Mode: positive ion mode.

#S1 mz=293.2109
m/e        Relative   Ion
67.0548    683        C5H7+
69.0704    529        C5H9+
81.0703    999        C6H9+
93.0703    759        C7H9+
95.0858    929        C7H11+
107.0857   747        C8H11+
109.1014   719        C8H13+
119.0858   583        C9H11+
121.1011   525
133.1014   564
135.1170   542
151.1116   630        C10H15O+
219.1744   773
293.2097   725        C18H29O3+ precursor
-> FA 18:3;O2, C18H30O4, [M+H-H2O]+ (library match). The places of the oxygens and of any double bond are not determined. Compound class: fatty acid. RT 5.5 min.

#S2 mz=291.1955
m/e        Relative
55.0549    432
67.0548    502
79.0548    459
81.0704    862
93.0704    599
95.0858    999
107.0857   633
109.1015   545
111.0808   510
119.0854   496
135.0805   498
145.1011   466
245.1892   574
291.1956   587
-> Unassigned. RT 5.2 min.

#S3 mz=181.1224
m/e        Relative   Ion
93.0703    125        C7H9+
95.0859    128        C7H11+
97.0652    40         C6H9O+
107.0858   153        C8H11+
111.0807   73
116.9721   102
121.1014   44
125.0598   484        C7H9O2+
135.0806   45
135.1168   171
145.1011   106        C11H13+
153.1273   70         C10H17O+
163.1116   142        C11H15O+
181.1222   999        C11H17O2+ precursor
-> [M+H]+ of C11H16O2. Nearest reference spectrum Dihydroactinidiolide, CC1(C)CCCC2(C)OC(=O)C=C12; the fit is partial, so an isomer is as likely. Belongs to Benzofurans. RT 5.1 min.

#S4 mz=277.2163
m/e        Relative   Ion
67.0549    268        C5H7+
69.0706    194        C5H9+
79.0548    603        C6H7+
81.0704    405        C6H9+
93.0703    999        C7H9+
95.0860    335        C7H11+
105.0703   138        C8H9+
107.0859   666        C8H11+
109.1015   174        C8H13+
119.0857   137        C9H11+
121.1013   625
133.1013   162
135.1169   673
149.1326   252        C11H17+
-> [M+H-H2O]+ of FA 18:3;O, C18H30O3; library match, given at the level the spectrum supports. Only the carbons, unsaturation and extra oxygens of the chain are known. Compound class: fatty acid. RT 5.4 min.

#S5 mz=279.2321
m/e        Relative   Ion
67.0549    839        C5H7+
69.0706    110        C5H9+
79.0548    68         C6H7+
81.0704    999        C6H9+
83.0861    75         C6H11+
93.0704    97         C7H9+
95.0860    909        C7H11+
107.0859   93         C8H11+
109.1015   334        C8H13+
121.1015   114
123.1171   154
131.0857   63         C10H11+
135.1169   91
137.1324   68         C10H17+
-> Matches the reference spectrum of FA 18:3: C18H30O2, ion [M+H]+. (fatty acid). RT 5.8 min.

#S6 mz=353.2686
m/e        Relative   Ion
67.0548    805        C5H7+
79.0548    330        C6H7+
81.0704    999        C6H9+
93.0702    741        C7H9+
95.0858    969        C7H11+
107.0858   648        C8H11+
109.1014   412        C8H13+
121.1013   589
131.0854   363        C10H11+
135.1169   463
145.1011   241        C11H13+
149.1323   410        C11H17+
159.1169   243        C12H15+
261.2209   300        C18H29O+
-> [M+H]+ of MG 18:3, C21H36O4; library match, given at the level the spectrum supports. Compound class: monoacylglycerol. RT 5.3 min.

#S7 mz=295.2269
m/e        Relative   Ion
67.0549    397        C5H7+
69.0706    282        C5H9+
71.0862    999        C5H11+
79.0548    400        C6H7+
81.0704    521        C6H9+
93.0703    576        C7H9+
95.0860    471        C7H11+
99.0809    498        C6H11O+
107.0858   394        C8H11+
119.0856   245        C9H11+
121.1015   271
135.1167   260
151.1117   347        C10H15O+
179.1432   494        C12H19O+
-> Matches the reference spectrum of FA 18:3;O: C18H30O3, ion [M+H]+. Belongs to fatty acid. RT 5.9 min.

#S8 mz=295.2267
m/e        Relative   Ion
57.0706    395        C4H9+
67.0548    696        C5H7+
69.0704    363        C5H9+
81.0703    782        C6H9+
83.0860    510        C6H11+
93.0702    659        C7H9+
95.0858    623        C7H11+
107.0858   435        C8H11+
109.1014   399        C8H13+
121.1013   999
135.1167   743
147.1167   362
151.1117   382        C10H15O+
277.2159   349        C18H29O2+
-> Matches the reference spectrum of FA 18:3;O: C18H30O3, ion [M+H]+. Belongs to fatty acid. RT 5.6 min.

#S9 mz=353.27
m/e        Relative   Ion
67.0548    761        C5H7+
79.0547    316        C6H7+
81.0704    999        C6H9+
93.0702    658        C7H9+
95.0859    884        C7H11+
107.0858   605        C8H11+
109.1014   559        C8H13+
121.1013   611
123.1169   279
131.0855   274        C10H11+
135.1168   518
145.1012   248        C11H13+
149.1325   374        C11H17+
261.2210   445        C18H29O+
-> C21H36O4, seen as [M+H]+: MG 18:3. Compound class: monoacylglycerol. RT 5.2 min.

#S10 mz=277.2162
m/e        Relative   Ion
55.0549    306        C4H7+
67.0549    493        C5H7+
79.0547    490        C6H7+
81.0703    688        C6H9+
93.0703    999        C7H9+
95.0859    512        C7H11+
105.0702   309        C8H9+
107.0858   597        C8H11+
111.0807   307        C7H11O+
119.0857   288        C9H11+
121.1012   618
133.1012   325
135.1169   455
277.2152   357        C18H29O2+ precursor
-> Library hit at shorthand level: FA 18:4 | C18H28O2 | [M+H]+. (fatty acid). RT 5.1 min.

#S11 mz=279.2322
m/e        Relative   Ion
55.0549    65         C4H7+
67.0549    841        C5H7+
69.0705    113        C5H9+
81.0704    999        C6H9+
83.0860    78         C6H11+
93.0704    123        C7H9+
95.0860    886        C7H11+
107.0859   104        C8H11+
109.1015   363        C8H13+
121.1014   92
123.1170   204
135.1170   85
137.1325   87         C10H17+
149.0232   77
-> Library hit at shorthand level: FA 18:2;O | C18H32O3 | [M+H-H2O]+. Compound class: fatty acid. RT 5.6 min.

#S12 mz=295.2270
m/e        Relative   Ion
55.0549    341        C4H7+
67.0549    692        C5H7+
69.0705    521        C5H9+
71.0862    812        C5H11+
79.0548    598        C6H7+
81.0704    840        C6H9+
93.0703    999        C7H9+
95.0860    672        C7H11+
99.0808    547        C6H11O+
107.0858   590        C8H11+
109.1014   538        C8H13+
121.1014   462
135.1169   348
151.1116   673        C10H15O+
-> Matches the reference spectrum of FA 18:3;O: C18H30O3, ion [M+H]+. Belongs to fatty acid. RT 5.9 min.

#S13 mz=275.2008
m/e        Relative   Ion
67.0549    272        C5H7+
81.0704    368        C6H9+
91.0547    379        C7H7+
93.0704    293        C7H9+
95.0860    350        C7H11+
105.0702   737        C8H9+
107.0859   303        C8H11+
119.0858   697        C9H11+
131.0854   269        C10H11+
133.1013   999
145.1011   260        C11H13+
147.1169   620
159.1170   292        C12H15+
275.2005   759        C18H27O2+ precursor
-> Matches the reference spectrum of FA 18:4;O: C18H28O3, ion [M+H-H2O]+. Belongs to fatty acid. RT 5.7 min.

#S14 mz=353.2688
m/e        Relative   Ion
67.0549    647        C5H7+
79.0547    336        C6H7+
81.0704    999        C6H9+
93.0703    629        C7H9+
95.0859    961        C7H11+
107.0858   579        C8H11+
109.1015   355        C8H13+
121.1014   567
131.0857   263        C10H11+
135.1170   426
145.1014   215        C11H13+
149.1324   371        C11H17+
173.1325   231        C13H17+
261.2216   268        C18H29O+
-> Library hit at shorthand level: MG 18:3 | C21H36O4 | [M+H]+. Belongs to monoacylglycerol. RT 5.4 min.

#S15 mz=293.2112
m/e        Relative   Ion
67.0549    249        C5H7+
69.0705    292        C5H9+
81.0704    341        C6H9+
93.0704    241        C7H9+
95.0859    295        C7H11+
105.0702   289        C8H9+
107.0857   330        C8H11+
119.0859   208        C9H11+
131.0856   200        C10H11+
133.1013   327
147.1167   277
151.1117   308        C10H15O+
275.2003   517        C18H27O2+
293.2106   999        C18H29O3+ precursor
-> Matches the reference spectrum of FA 18:2;O3: C18H32O5, ion [M+H-2H2O]+. The places of the oxygens and of any double bond are not determined. Class: fatty acid. RT 5.1 min.

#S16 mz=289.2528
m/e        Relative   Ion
69.0705    307        C5H9+
81.0705    497        C6H9+
93.0704    329        C7H9+
95.0860    999        C7H11+
107.0859   493        C8H11+
109.1015   629        C8H13+
119.0859   424        C9H11+
121.1014   568
133.1014   406
135.1169   341
147.1170   320
149.1325   296        C11H17+
161.1325   325        C12H17+
163.1483   408        C12H19+
-> Lipid FA 20:3 (C20H34O2, [M+H-H2O]+), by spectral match. (fatty acid). RT 5.5 min.

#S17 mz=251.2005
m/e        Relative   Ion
67.0548    905        C5H7+
69.0705    113        C5H9+
79.0547    164        C6H7+
81.0704    999        C6H9+
82.0737    108
93.0702    287        C7H9+
95.0859    646        C7H11+
107.0858   242        C8H11+
109.1013   271        C8H13+
121.1012   340
123.1168   162
135.1168   270
149.0962   125
163.1113   109
-> C16H26O2, [M+H]+: Sclareolide or an isomer (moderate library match). CC1(C)CCCC2(C)C1CCC1(C)OC(=O)CC12. Compound class: Organoheterocyclic compounds / Naphthofurans. RT 5.1 min.

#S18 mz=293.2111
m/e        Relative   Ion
67.0549    493        C5H7+
69.0707    420        C5H9+
79.0549    614        C6H7+
81.0706    824        C6H9+
93.0705    628        C7H9+
95.0861    739        C7H11+
97.1017    430        C7H13+
105.0703   502        C8H9+
107.0860   999        C8H11+
119.0859   501        C9H11+
121.1015   490
133.1016   550
275.2011   551        C18H27O2+
293.2109   867        C18H29O3+ precursor
-> [M+H-H2O]+ of FA 18:3;O2, C18H30O4; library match, given at the level the spectrum supports. (fatty acid). RT 5.4 min.

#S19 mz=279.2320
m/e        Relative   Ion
55.0550    65         C4H7+
67.0549    796        C5H7+
69.0705    91         C5H9+
81.0704    999        C6H9+
93.0703    87         C7H9+
95.0859    918        C7H11+
107.0858   89         C8H11+
109.1015   353        C8H13+
121.1014   85
123.1170   171
135.1171   64
137.1324   81         C10H17+
149.1325   64         C11H17+
173.1323   68
-> [M+H]+ of FA 18:3, C18H30O2; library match, given at the level the spectrum supports. The chain is known only by its carbons and double bonds. Compound class: fatty acid. RT 5.7 min.

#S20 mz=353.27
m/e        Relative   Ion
67.0549    805        C5H7+
79.0548    375        C6H7+
81.0704    999        C6H9+
93.0702    733        C7H9+
95.0859    960        C7H11+
105.0701   257        C8H9+
107.0858   601        C8H11+
109.1014   434        C8H13+
121.1013   603
131.0857   311        C10H11+
135.1168   483
149.1324   347        C11H17+
173.1323   267        C13H17+
261.2210   279        C18H29O+
-> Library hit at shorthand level: MG 18:3 | C21H36O4 | [M+H]+. The chain is known only by its carbons and double bonds. Belongs to monoacylglycerol. RT 5.5 min.

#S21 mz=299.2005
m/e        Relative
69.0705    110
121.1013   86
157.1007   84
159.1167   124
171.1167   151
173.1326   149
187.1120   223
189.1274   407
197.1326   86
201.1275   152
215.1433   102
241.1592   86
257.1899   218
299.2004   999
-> No annotation. RT 5.2 min.

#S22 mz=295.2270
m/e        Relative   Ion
55.0549    639        C4H7+
67.0549    999        C5H7+
69.0705    793        C5H9+
79.0548    519        C6H7+
81.0704    986        C6H9+
93.0703    921        C7H9+
95.0860    831        C7H11+
107.0858   759        C8H11+
109.1013   663        C8H13+
121.1015   562
133.1012   646
151.1119   580        C10H15O+
165.1276   586        C11H17O+
277.2160   542        C18H29O2+
-> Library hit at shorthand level: FA 18:3;O | C18H30O3 | [M+H]+. Class: fatty acid. RT 5.1 min.

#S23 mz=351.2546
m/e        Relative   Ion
67.0551    440        C5H7+
71.0864    999        C5H11+
79.0550    423        C6H7+
81.0706    502        C6H9+
93.0705    690        C7H9+
95.0862    411        C7H11+
99.0811    501
105.0705   233        C8H9+
107.0862   376        C8H11+
119.0861   262        C9H11+
121.1017   314
135.1173   335
151.1122   332
179.1435   559
-> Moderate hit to 10-Gingerol, CCCCCCCCCC(O)CC(=O)CCc1ccc(O)c(OC)c1; C21H34O4 as [M+H]+. The formula is firmer than the structure. Chain, branch and double-bond positions are not determined. Class: Phenols. RT 5.5 min.

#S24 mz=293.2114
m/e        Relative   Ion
55.0550    359        C4H7+
67.0549    405        C5H7+
79.0548    514        C6H7+
81.0704    531        C6H9+
83.0861    349        C6H11+
93.0703    357        C7H9+
95.0861    335        C7H11+
97.1016    393        C7H13+
107.0858   691        C8H11+
109.1014   302        C8H13+
121.1016   313
125.0961   392        C8H13O+
133.1015   292
149.0963   999        C10H13O+
-> [M+H-H2O]+ of FA 18:3;O2, C18H30O4; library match, given at the level the spectrum supports. (fatty acid). RT 5.5 min.

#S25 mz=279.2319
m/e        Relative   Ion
55.0550    96         C4H7+
67.0548    799        C5H7+
69.0705    173        C5H9+
81.0704    999        C6H9+
83.0861    120        C6H11+
93.0703    141        C7H9+
95.0859    872        C7H11+
97.1016    93         C7H13+
107.0858   145        C8H11+
109.1014   389        C8H13+
121.1014   128
123.1169   192
135.1168   115
149.0234   103
-> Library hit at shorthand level: FA 18:2;O | C18H32O3 | [M+H-H2O]+. Class: fatty acid. RT 5.5 min.

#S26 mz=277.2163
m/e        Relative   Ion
67.0548    352        C5H7+
79.0547    419        C6H7+
81.0704    712        C6H9+
93.0703    999        C7H9+
95.0859    488        C7H11+
107.0858   609        C8H11+
109.1014   257        C8H13+
119.0857   253        C9H11+
121.1014   676
135.1169   744
137.0598   350        C8H9O2+
147.1169   250
149.1326   387        C11H17+
277.2162   334        C18H29O2+ precursor
-> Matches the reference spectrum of FA 18:3;O: C18H30O3, ion [M+H-H2O]+. Belongs to fatty acid. RT 5.2 min.

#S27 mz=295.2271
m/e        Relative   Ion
55.0550    471        C4H7+
67.0549    999        C5H7+
69.0705    498        C5H9+
71.0861    572        C5H11+
79.0548    470        C6H7+
81.0704    861        C6H9+
83.0861    615        C6H11+
93.0703    871        C7H9+
95.0859    755        C7H11+
107.0858   767        C8H11+
109.1014   577        C8H13+
111.0805   480
121.1012   421
135.1169   411
-> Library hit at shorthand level: FA 18:3;O | C18H30O3 | [M+H]+. Only the carbons, unsaturation and extra oxygens of the chain are known. Compound class: fatty acid. RT 5.8 min.

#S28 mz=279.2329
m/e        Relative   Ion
55.0551    57         C4H7+
67.0550    788        C5H7+
69.0706    99         C5H9+
79.0550    68         C6H7+
81.0705    999        C6H9+
83.0861    66         C6H11+
93.0705    100        C7H9+
95.0861    837        C7H11+
107.0860   86         C8H11+
109.1016   331        C8H13+
121.1016   86
123.1172   186
135.1171   85
137.1327   84         C10H17+
-> FA 18:3, C18H30O2, [M+H]+ (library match). Compound class: fatty acid. RT 5.6 min.

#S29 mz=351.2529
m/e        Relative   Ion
67.0548    772        C5H7+
69.0704    395        C5H9+
79.0547    434        C6H7+
81.0704    938        C6H9+
83.0860    402        C6H11+
91.0546    310        C7H7+
93.0703    693        C7H9+
95.0859    819        C7H11+
107.0858   516        C8H11+
109.1014   352        C8H13+
121.1013   999
133.1012   397
135.1168   667
147.1168   333
-> Level 3: C21H34O4 | [M+H]+ | 10-Gingerol or isomer | C(C)CCCCCCCC(O)CC(=O)CCc1ccc(O)c(OC)c1 The spectrum does not place double bonds or branches. Compound class: Benzenoids > Phenols. RT 5.2 min.

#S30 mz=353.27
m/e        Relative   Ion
67.0550    785        C5H7+
81.0705    999        C6H9+
93.0704    626        C7H9+
95.0860    843        C7H11+
107.0860   578        C8H11+
109.1016   597        C8H13+
121.1015   646
123.1171   302
135.1171   577
149.1327   404        C11H17+
169.0159   357
174.9902   676
189.0059   761
261.2219   433        C18H29O+
-> C21H36O4, [M+H]+: MG 18:3 or an isomer (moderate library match). Compound class: monoacylglycerol. RT 5.7 min.

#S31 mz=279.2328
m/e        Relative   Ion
67.0549    811        C5H7+
69.0706    76         C5H9+
79.0548    67         C6H7+
81.0705    999        C6H9+
83.0862    63         C6H11+
93.0704    99         C7H9+
95.0860    843        C7H11+
107.0859   89         C8H11+
109.1016   329        C8H13+
121.1013   78
123.1172   131
131.0858   67         C10H11+
135.1170   87
137.1326   76         C10H17+
-> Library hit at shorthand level: FA 18:3 | C18H30O2 | [M+H]+. (fatty acid). RT 5.7 min.

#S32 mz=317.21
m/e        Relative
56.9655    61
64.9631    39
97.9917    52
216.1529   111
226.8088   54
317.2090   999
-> No confident match or formula. RT 5.8 min.

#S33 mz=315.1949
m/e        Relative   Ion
64.0269    195
64.0308    47
81.0704    64         C6H9+
109.1013   66         C8H13+
147.0804   76         C10H11O+
171.0798   67
187.1117   999        C13H15O+
188.1151   67
199.1120   120        C14H15O+
209.1327   80         C16H17+
213.1270   83         C15H17O+
227.1434   174        C16H19O+
269.1898   105        C19H25O+
315.1955   402        C20H27O3+ precursor
-> C20H26O3, [M+H]+: 1,4a-dimethyl-9-oxo-7-propan-2-yl-3,4,10,10a-tetrahydro-2H-phenanthrene-1-carboxylic acid or an isomer (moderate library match). CC(C)c1ccc2c(c1)C(=O)CC1C(C)(C(=O)O)CCCC21C. (Lipids and lipid-like molecules / Prenol lipids). RT 5.5 min.

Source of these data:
Source: Euphorbiaceae
Mass spectrometer: Q-Exactive Plus
Preparation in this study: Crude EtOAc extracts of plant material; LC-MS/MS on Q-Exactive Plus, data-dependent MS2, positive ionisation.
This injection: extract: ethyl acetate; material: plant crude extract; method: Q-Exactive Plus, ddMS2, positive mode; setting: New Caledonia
Study: New Caledonian Euphorbiaceae part2
Repository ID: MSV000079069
